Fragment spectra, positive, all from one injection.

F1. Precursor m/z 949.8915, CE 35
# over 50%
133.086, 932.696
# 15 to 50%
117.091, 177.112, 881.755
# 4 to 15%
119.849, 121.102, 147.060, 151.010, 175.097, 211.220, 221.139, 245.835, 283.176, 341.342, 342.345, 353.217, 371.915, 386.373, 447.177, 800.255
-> Composition C59H117N2O6+; not identified further. Another ion of the same compound would help confirm this. Confidence 0.90. Retention time: 802 s.
Annotated peaks: 341.342 C22H45O2+; 175.097 C8H15O4+; 117.091 C6H13O2+

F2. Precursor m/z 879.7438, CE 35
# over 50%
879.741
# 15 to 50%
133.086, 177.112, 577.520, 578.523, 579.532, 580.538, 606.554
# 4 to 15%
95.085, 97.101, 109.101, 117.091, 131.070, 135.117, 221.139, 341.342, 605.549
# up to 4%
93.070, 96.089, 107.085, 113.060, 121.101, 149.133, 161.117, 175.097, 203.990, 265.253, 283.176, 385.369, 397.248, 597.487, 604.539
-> Best ion formula, uncertain: C55H100NaO6+. Retention time: 811 s.
Annotated peaks: 879.741 C55H100NaO6+ precursor; 579.532 C35H72NaO4+; 577.520 C37H69O4+; 385.369 C24H49O3+; 341.342 C22H45O2+; 265.253 C18H33O+; 175.097 C8H15O4+; 161.117 C8H17O3+; 149.133 C11H17+; 131.070 C6H11O3+; 117.091 C6H13O2+; 113.060 C6H9O2+; 109.101 C8H13+; 107.085 C8H11+; 97.101 C7H13+; 95.085 C7H11+; 93.070 C7H9+

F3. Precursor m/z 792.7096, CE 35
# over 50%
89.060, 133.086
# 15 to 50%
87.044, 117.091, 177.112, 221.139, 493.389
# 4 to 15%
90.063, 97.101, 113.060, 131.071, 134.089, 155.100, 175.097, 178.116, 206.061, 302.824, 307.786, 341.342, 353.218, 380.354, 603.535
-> Best ion formula, uncertain: C49H94NO6+. Retention time: 815 s.
Annotated peaks: 603.535 C39H71O4+ (loss of C10H23NO2); 493.389 C30H53O5+; 380.354 C24H46NO2+; 341.342 C22H45O2+; 175.097 C8H15O4+; 131.071 C6H11O3+; 117.091 C6H13O2+; 113.060 C6H9O2+; 97.101 C7H13+; 87.044 C4H7O2+

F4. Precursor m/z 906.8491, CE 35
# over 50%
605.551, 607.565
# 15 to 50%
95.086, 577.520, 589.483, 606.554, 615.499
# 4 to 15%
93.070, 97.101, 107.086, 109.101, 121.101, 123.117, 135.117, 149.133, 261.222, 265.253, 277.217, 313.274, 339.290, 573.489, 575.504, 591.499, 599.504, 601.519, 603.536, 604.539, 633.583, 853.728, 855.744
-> Ion C57H112NO6+, likely [M+NH4]+ of C57H108O6; structure open. Class: Glycerolipids. Confidence 0.99. Retention time: 833 s.
Annotated peaks: 633.583 C41H77O4+; 607.565 C39H75O4+; 605.551 C39H73O4+; 577.520 C37H69O4+; 339.290 C21H39O3+; 313.274 C19H37O3+; 277.217 C18H29O2+; 265.253 C18H33O+; 261.222 C18H29O+; 149.133 C11H17+; 123.117 C9H15+; 109.101 C8H13+; 107.086 C8H11+; 97.101 C7H13+; 95.086 C7H11+; 93.070 C7H9+

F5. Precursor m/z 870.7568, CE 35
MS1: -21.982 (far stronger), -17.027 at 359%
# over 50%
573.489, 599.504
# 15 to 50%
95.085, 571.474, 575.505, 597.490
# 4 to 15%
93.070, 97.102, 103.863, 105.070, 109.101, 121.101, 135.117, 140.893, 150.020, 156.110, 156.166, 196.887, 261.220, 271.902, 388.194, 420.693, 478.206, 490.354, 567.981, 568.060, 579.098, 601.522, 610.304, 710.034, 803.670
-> Best ion formula, uncertain: C55H100NO6+. Retention time: 838 s.
Annotated peaks: 601.522 C39H69O4+; 599.504 C39H67O4+; 597.490 C39H65O4+; 575.505 C37H67O4+; 573.489 C37H65O4+; 571.474 C37H63O4+; 490.354 C29H48NO5+; 261.220 C18H29O+; 109.101 C8H13+; 105.070 C8H9+; 97.102 C7H13+; 95.085 C7H11+; 93.070 C7H9+

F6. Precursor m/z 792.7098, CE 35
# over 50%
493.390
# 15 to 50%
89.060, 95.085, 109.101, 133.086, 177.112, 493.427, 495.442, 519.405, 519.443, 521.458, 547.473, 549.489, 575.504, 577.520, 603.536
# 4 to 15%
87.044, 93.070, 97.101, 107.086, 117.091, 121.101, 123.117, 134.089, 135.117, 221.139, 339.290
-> Best ion formula, uncertain: C49H94NO6+. Retention time: 845 s.
Annotated peaks: 603.536 C39H71O4+ (loss of C10H23NO2); 577.520 C37H69O4+; 575.504 C37H67O4+; 549.489 C35H65O4+; 547.473 C35H63O4+; 521.458 C33H61O4+; 519.443 C33H59O4+; 495.442 C31H59O4+; 493.427 C31H57O4+; 493.390 C30H53O5+; 339.290 C21H39O3+; 123.117 C9H15+; 117.091 C6H13O2+; 109.101 C8H13+; 107.086 C8H11+; 97.101 C7H13+; 95.085 C7H11+; 93.070 C7H9+; 87.044 C4H7O2+

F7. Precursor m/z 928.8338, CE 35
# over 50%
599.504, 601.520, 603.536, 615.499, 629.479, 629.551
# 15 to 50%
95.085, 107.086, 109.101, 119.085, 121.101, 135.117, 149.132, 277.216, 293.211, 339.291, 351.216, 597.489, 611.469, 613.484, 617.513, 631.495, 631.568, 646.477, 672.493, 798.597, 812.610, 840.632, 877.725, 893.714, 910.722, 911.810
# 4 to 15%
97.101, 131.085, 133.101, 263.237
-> Ion C59H110NO6+, likely [M+NH4]+ of C59H106O6; structure open. Confidence 0.99. Retention time: 845 s.
Annotated peaks: 911.810 C59H107O6+ (loss of NH3); 631.568 C41H75O4+; 631.495 C39H67O6+; 629.551 C41H73O4+; 617.513 C39H69O5+; 615.499 C39H67O5+; 603.536 C39H71O4+; 601.520 C39H69O4+; 599.504 C39H67O4+; 351.216 C20H31O5+; 339.291 C21H39O3+; 293.211 C18H29O3+; 277.216 C18H29O2+; 263.237 C18H31O+; 149.132 C11H17+; 131.085 C10H11+; 119.085 C9H11+; 109.101 C8H13+; 107.086 C8H11+; 97.101 C7H13+; 95.085 C7H11+

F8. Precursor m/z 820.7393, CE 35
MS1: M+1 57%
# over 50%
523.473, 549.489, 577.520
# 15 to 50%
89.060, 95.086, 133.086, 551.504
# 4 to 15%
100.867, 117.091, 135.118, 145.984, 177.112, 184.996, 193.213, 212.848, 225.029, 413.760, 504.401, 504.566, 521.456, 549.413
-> Best ion formula, uncertain: C51H98NO6+. Retention time: 846 s.
Annotated peaks: 577.520 C37H69O4+; 551.504 C35H67O4+; 549.489 C35H65O4+; 523.473 C33H63O4+; 521.456 C33H61O4+; 117.091 C6H13O2+; 95.086 C7H11+

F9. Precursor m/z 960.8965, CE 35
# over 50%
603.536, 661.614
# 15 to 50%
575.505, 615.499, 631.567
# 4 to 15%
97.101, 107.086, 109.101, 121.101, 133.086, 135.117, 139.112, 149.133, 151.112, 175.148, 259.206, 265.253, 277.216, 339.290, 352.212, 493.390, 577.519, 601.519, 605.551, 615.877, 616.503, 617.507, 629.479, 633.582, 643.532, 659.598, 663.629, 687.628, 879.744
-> Best ion formula, uncertain: C61H118NO6+. Retention time: 860 s.
Annotated peaks: 687.628 C45H83O4+; 663.629 C43H83O4+; 661.614 C43H81O4+; 659.598 C43H79O4+; 633.582 C41H77O4+; 631.567 C41H75O4+; 605.551 C39H73O4+; 603.536 C39H71O4+; 577.519 C37H69O4+; 575.505 C37H67O4+; 493.390 C30H53O5+; 352.212 C19H30NO5+; 339.290 C21H39O3+; 277.216 C18H29O2+; 265.253 C18H33O+; 259.206 C18H27O+; 175.148 C13H19+; 151.112 C10H15O+; 149.133 C11H17+; 139.112 C9H15O+; 109.101 C8H13+; 107.086 C8H11+; 97.101 C7H13+

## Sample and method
Source: Homo sapiens
Acquired on: Obitrap ID-X Tribrid
Clinical group: deceased body donor
Method: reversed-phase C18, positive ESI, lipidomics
Material: tibial bone
Decomposition stage: Fresh
Time: 2-10 days (fresh, pre-placement)
Data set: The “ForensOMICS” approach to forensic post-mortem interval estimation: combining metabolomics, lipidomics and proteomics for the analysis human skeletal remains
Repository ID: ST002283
